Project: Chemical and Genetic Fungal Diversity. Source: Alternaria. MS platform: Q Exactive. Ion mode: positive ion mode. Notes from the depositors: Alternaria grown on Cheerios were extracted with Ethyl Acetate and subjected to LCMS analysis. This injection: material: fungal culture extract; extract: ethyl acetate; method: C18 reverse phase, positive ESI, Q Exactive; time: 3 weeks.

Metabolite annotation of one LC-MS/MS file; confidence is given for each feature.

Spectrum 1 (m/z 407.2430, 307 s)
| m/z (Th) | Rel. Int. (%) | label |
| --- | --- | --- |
| 74.060 | 21 |  |
| 81.070 | 10 | C6H9+ |
| 95.049 | 13 | C6H7O+ |
| 102.055 | 14 |  |
| 105.070 | 12 | C8H9+ |
| 107.085 | 18 | C8H11+ |
| 109.101 | 49 | C8H13+ |
| 119.085 | 20 | C9H11+ |
| 120.065 | 71 |  |
| 121.101 | 11 | C9H13+ |
| 123.044 | 26 | C7H7O2+ |
| 133.101 | 23 | C10H13+ |
| 141.054 | 19 | C7H9O3+ |
| 145.101 | 15 | C11H13+ |
| 147.117 | 21 | C11H15+ |
| 153.018 | 15 | C7H5O4+ |
| 155.034 | 16 | C7H7O4+ |
| 187.148 | 15 | C14H19+ |
| 189.163 | 33 | C14H21+ |
| 221.116 | 14 | C13H17O3+ |
| 243.138 | 19 | C16H19O2+ |
| 247.132 | 11 | C15H19O3+ |
| 249.185 | 11 | C16H25O2+ |
| 261.148 | 12 | C16H21O3+ |
| 289.179 | 36 | C18H25O3+ |
| 293.190 | 13 | C21H25O+ |
| 301.143 | 41 |  |
| 302.146 | 17 |  |
| 311.200 | 29 | C21H27O2+ (loss of C2H8O4) |
| 329.210 | 100 | C21H29O3+ (loss of C2H6O3) |
| 330.214 | 15 |  |
| 347.221 | 13 | C21H31O4+ (loss of C2H4O2) |
| 361.164 | 25 |  |
| 362.167 | 13 |  |
| 389.232 | 22 | C23H33O5+ (loss of H2O) |
| 407.245 | 17 | C23H35O6+ precursor |
Result: Likely formula C23H34O6 ([M+H]+, ion C23H35O6+). Estimated probability 0.95.

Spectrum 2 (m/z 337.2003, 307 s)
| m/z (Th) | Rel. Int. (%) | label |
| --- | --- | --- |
| 85.065 | 11 | C5H9O+ |
| 105.070 | 6 | C8H9+ |
| 111.044 | 19 | C6H7O2+ |
| 129.054 | 100 | C6H9O3+ |
| 130.058 | 3 |  |
| 147.116 | 33 | C11H15+ |
| 226.951 | 3 |  |
| 240.966 | 10 |  |
| 277.179 | 5 | C17H25O3+ (loss of C2H4O2) |
Result: Best ion formula, uncertain: C19H29O5+. Estimated probability 0.77.

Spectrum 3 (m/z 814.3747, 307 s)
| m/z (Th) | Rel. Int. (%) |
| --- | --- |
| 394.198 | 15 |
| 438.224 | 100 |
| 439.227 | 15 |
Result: No annotation.

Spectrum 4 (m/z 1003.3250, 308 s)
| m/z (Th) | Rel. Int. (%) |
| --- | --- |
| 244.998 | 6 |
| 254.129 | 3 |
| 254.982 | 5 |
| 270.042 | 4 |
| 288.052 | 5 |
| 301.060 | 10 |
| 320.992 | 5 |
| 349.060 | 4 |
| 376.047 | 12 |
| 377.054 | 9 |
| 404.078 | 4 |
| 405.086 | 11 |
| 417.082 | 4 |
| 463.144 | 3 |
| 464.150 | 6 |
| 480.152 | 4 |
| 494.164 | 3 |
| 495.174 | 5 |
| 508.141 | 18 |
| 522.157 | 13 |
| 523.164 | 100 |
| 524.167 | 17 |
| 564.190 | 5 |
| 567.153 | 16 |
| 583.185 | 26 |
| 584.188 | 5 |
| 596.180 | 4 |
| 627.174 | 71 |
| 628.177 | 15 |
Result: No confident match or formula.

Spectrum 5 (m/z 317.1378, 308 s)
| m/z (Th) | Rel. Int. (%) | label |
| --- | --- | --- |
| 67.054 | 7 | C5H7+ |
| 79.054 | 6 | C6H7+ |
| 91.054 | 8 | C7H7+ |
| 95.049 | 22 | C6H7O+ |
| 105.070 | 4 | C8H9+ |
| 107.085 | 6 | C8H11+ |
| 117.070 | 4 | C9H9+ |
| 131.085 | 5 | C10H11+ |
| 133.065 | 4 | C9H9O+ |
| 133.101 | 8 | C10H13+ |
| 139.039 | 6 | C7H7O3+ |
| 155.034 | 16 | C7H7O4+ |
| 161.096 | 5 | C11H13O+ |
| 165.054 | 25 | C9H9O3+ |
| 171.029 | 6 | C7H7O5+ |
| 179.034 | 4 | C9H7O4+ |
| 189.054 | 19 | C11H9O3+ |
| 197.044 | 9 | C9H9O5+ |
| 201.091 | 7 | C13H13O2+ |
| 203.069 | 4 |  |
| 205.049 | 22 | C11H9O4+ |
| 205.085 | 11 | C12H13O3+ |
| 207.065 | 5 | C11H11O4+ |
| 223.060 | 27 | C11H11O5+ (loss of C7H10) |
| 231.065 | 5 | C13H11O4+ (loss of C5H10O) |
| 232.109 | 5 | C14H16O3+• |
| 244.072 | 5 | C14H12O4+• |
| 249.073 | 5 |  |
| 253.122 | 4 | C17H17O2+ (loss of CH2O2 + H2O) |
| 271.132 | 41 | C17H19O3+ (loss of CH2O2) |
| 272.080 | 18 |  |
| 272.135 | 4 |  |
| 290.090 | 5 |  |
| 295.096 | 4 |  |
| 299.127 | 25 | C18H19O4+ (loss of H2O) |
| 317.138 | 100 | C18H21O5+ precursor |
Result: Composition C18H21O5+; not identified further. Estimated probability 1.00.

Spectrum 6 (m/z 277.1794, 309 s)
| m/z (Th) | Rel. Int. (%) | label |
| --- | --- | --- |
| 67.054 | 4 |  |
| 79.054 | 4 | C6H7+ |
| 81.070 | 6 | C6H9+ |
| 83.049 | 3 |  |
| 85.065 | 9 | C5H9O+ |
| 91.054 | 5 | C7H7+ |
| 105.070 | 17 | C8H9+ |
| 107.085 | 4 |  |
| 111.044 | 35 | C6H7O2+ |
| 129.054 | 100 | C6H9O3+ |
| 130.058 | 3 |  |
| 147.116 | 64 | C11H15+ |
| 148.120 | 4 |  |
| 175.111 | 6 | C12H15O+ |
| 212.971 | 6 |  |
| 226.951 | 10 |  |
| 235.987 | 13 |  |
| 277.179 | 23 | C17H25O3+ precursor |
Result: Composition C17H25O3+; not identified further. Estimated probability 0.99.

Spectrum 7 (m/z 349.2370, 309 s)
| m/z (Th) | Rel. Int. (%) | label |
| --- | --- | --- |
| 67.054 | 16 | C5H7+ |
| 69.070 | 20 | C5H9+ |
| 79.054 | 15 | C6H7+ |
| 81.070 | 48 | C6H9+ |
| 93.070 | 25 | C7H9+ |
| 95.049 | 44 | C6H7O+ |
| 95.085 | 40 | C7H11+ |
| 107.085 | 36 | C8H11+ |
| 109.101 | 100 | C8H13+ |
| 113.059 | 44 | C6H9O2+ |
| 119.085 | 16 | C9H11+ |
| 121.101 | 36 | C9H13+ |
| 123.044 | 42 | C7H7O2+ |
| 125.060 | 15 | C7H9O2+ |
| 133.101 | 21 | C10H13+ |
| 135.117 | 37 | C10H15+ |
| 141.054 | 42 | C7H9O3+ |
| 147.117 | 15 | C11H15+ |
| 149.132 | 24 | C11H17+ |
| 153.054 | 27 | C8H9O3+ |
| 159.116 | 14 | C12H15+ |
| 171.065 | 37 | C8H11O4+ |
| 189.163 | 26 | C14H21+ |
| 191.179 | 32 | C14H23+ |
| 203.106 | 15 | C13H15O2+ |
| 221.116 | 30 | C13H17O3+ |
| 270.041 | 19 |  |
| 288.052 | 15 |  |
| 294.145 | 39 |  |
| 295.205 | 26 | C21H27O+ (loss of 3 H2O) |
| 313.215 | 48 | C21H29O2+ (loss of 2 H2O) |
| 317.080 | 44 |  |
| 330.213 | 18 |  |
| 331.226 | 77 | C21H31O3+ (loss of H2O) |
| 335.148 | 15 |  |
| 349.237 | 31 | C21H33O4+ precursor |
Result: Composition C21H33O4+; not identified further. Likely class: Prenol lipids. Estimated probability 1.00.

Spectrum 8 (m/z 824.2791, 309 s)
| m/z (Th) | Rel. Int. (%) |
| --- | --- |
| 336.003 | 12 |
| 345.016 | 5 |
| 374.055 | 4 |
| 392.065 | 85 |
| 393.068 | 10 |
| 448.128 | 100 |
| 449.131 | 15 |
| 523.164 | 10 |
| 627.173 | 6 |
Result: Not annotated.
